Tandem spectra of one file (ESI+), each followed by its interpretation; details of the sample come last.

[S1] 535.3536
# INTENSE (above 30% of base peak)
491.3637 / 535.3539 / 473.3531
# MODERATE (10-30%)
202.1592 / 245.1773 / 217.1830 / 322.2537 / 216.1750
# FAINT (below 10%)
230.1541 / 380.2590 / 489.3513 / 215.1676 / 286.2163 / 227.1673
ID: Fragments: 491.3637 C32H47N2O2+, 473.3531 C32H45N2O+. Ion formula probably C33H47N2O4+. (p = 0.53). Observed at 7.4 min.

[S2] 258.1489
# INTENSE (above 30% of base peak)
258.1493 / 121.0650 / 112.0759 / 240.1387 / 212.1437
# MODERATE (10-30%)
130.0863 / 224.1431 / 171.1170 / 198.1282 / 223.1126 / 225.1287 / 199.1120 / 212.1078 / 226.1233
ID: Main product ions: 240.1387 C16H18NO+, 212.1437 C15H18N+, 171.1170 C13H15+, 130.0863 C6H12NO2+, 121.0650 C8H9O+, 112.0759 C6H10NO+. Ion formula C16H20NO2+; adduct and structure open. (p = 0.99). Observed at 8.2 min.

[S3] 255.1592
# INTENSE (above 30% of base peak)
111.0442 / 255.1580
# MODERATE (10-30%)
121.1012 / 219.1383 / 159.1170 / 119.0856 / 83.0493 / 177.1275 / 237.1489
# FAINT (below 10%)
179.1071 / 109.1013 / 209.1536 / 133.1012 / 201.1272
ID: Peaks explained: 219.1383 C14H19O2+, 121.1012 C9H13+, 111.0442 C6H7O2+. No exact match. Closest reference: 7-methylidene-10-oxo-4-propan-2-ylundec-5-enoic acid, C=C(C=CC(CCC(=O)O)C(C)C)CCC(C)=O ([M+H]+ 253.1798), shifted by +1.9793 (+O -CH2). (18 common, 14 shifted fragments) Likely C14H22O4, observed as [M+H]+. The scaffold is a hypothesis. Observed at 7.0 min.

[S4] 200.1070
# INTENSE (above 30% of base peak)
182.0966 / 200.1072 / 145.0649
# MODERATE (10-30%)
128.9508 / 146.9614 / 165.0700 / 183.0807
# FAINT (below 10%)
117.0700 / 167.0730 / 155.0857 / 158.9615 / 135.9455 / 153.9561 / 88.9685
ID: Assigned ions: 182.0966 C13H12N+, 165.0700 C13H9+, 145.0649 C10H9O+. Ion C13H14NO+, likely [M+H]+ of C13H13NO; structure open. (p = 0.87). Observed at 7.1 min.
Structure candidates for C13H13NO [M+H]+, most likely first: 2-(1-oxo-3,4-dihydro-2H-naphthalen-2-yl)propanenitrile, CC(C#N)C1CCc2ccccc2C1=O: 34%; 3-(1-oxo-3,4-dihydro-2H-naphthalen-2-yl)propanenitrile, N#CCCC1CCc2ccccc2C1=O: 12%; N#CCC1CCCc2ccccc2C1=O: 5%; 3-(2-methyl-3-oxo-1H-inden-2-yl)propanenitrile, CC1(CCC#N)Cc2ccccc2C1=O: 5%; none of these: 44%

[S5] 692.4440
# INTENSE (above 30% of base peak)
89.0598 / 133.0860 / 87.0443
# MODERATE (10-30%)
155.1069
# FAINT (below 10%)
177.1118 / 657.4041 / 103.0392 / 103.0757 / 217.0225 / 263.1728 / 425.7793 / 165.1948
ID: Fragment formulas: 155.1069 C9H15O2+, 133.0860 C6H13O3+, 89.0598 C4H9O2+, 87.0443 C4H7O2+. Ion C31H66NO15+, likely [M+NH4]+ of C31H62O15; structure open. (p = 0.95). Observed at 6.7 min.
Structure candidates for C31H62O15 [M+NH4]+, most likely first: C=CCOCCOCCOCCOCCOCCOCCOCCOCCOCCOCCOCCOCCOCCOCCO: 26%; CC(C)(C)OC(=O)CCOCCOCCOCCOCCOCCOCCOCCOCCOCCOCCOCCOCCO: 20%; COC(=O)CCOCCOCCOCCOCCOCCOCCOCCOCCOCCOCCOCCOCCOC(C)C: 5%; none of these: 49%

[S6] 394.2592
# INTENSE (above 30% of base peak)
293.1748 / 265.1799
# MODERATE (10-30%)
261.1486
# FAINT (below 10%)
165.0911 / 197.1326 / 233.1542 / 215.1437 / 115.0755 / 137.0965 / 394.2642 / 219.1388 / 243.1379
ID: Assigned ions: 293.1748 C17H25O4+, 265.1799 C16H25O3+, 261.1486 C16H21O3+. Ion formula C22H36NO5+; adduct and structure open. (p = 0.95). Observed at 7.8 min.

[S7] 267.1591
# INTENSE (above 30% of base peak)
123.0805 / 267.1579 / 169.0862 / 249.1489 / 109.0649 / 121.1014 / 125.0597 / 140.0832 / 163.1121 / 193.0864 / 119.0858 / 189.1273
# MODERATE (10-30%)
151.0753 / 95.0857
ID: Fragments: 249.1489 C15H21O3+, 169.0862 C9H13O3+, 123.0805 C8H11O+, 121.1014 C9H13+. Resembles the [M+H]+ spectrum of 1,7,7-Trimethyl-1,2,3,3a,5a,6,7,8-Octahydrocyclopenta[c]pentalene-4-Carboxylic Acid (CC1CCC2C(C(=O)O)=CC3CC(C)(C)CC132, m/z 235.1693); the precursor differs by +O2. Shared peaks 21, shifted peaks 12. Likely C15H22O4, observed as [M+H]+. The link is tentative. Observed at 7.0 min.

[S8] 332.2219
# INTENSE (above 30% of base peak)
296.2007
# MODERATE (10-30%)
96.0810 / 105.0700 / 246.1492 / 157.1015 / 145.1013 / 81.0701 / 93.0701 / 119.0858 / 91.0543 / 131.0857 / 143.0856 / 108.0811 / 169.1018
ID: Fragments: 296.2007 C20H26NO+, 105.0700 C8H9+, 96.0810 C6H10N+. Ion formula C20H30NO3+; adduct and structure open. (p = 1.00). Observed at 7.7 min.

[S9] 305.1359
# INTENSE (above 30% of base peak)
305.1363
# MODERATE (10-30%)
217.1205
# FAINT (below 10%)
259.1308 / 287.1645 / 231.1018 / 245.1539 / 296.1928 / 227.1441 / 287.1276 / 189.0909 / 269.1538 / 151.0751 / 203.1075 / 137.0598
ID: Fragments: 259.1308 C14H20NaO3+, 217.1205 C12H18NaO2+. Ion C15H22NaO5+, likely [M+Na]+ of C15H22O5; structure open. (p = 0.91). Observed at 6.8 min.
Structure candidates for C15H22O5 [M+Na]+, most likely first: artemisinin, CC1CCC2C(C)C(=O)OC3OC4(C)CCC1C32OO4: 19%; CC(=O)C1CCC(C)C2CCC3(C)OC(OC=O)C12O3: 8%; CC1CCC2(O)C(C)(O)C(=O)OC23CC(C)(C)C2OC123: 4%; none of these: 69%

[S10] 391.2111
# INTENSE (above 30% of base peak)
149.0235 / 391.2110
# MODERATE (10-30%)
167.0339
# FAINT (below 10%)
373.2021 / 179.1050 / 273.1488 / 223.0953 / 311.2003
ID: Fragments: 373.2021 C22H29O5+, 273.1488 C17H21O3+, 167.0339 C8H7O4+, 149.0235 C8H5O3+. Ion formula C22H31O6+; adduct and structure open. (p = 1.00). Observed at 8.0 min.

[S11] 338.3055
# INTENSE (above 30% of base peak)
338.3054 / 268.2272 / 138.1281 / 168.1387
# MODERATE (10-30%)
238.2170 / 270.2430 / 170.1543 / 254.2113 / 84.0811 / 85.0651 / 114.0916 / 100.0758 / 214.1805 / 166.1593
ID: Fragments: 268.2272 C16H30NO2+, 238.2170 C15H28NO+, 168.1387 C10H18NO+, 138.1281 C9H16N+. Ion formula C21H40NO2+; adduct and structure open. (p = 0.92). Observed at 8.2 min.

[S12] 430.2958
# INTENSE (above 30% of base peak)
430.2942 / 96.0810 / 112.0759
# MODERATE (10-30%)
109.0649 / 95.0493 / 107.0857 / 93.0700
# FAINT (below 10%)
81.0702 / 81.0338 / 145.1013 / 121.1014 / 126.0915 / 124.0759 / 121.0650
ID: Main product ions: 112.0759 C6H10NO+, 109.0649 C7H9O+, 96.0810 C6H10N+. Ion formula C26H40NO4+; adduct and structure open. (p = 1.00). Observed at 8.2 min.

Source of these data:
Organism: Pseudo-nitzschia multiseries
Acquired on: Q-Exactive
Sample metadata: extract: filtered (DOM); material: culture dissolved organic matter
Dataset: Pseudonitzschia Metabolomes
Repository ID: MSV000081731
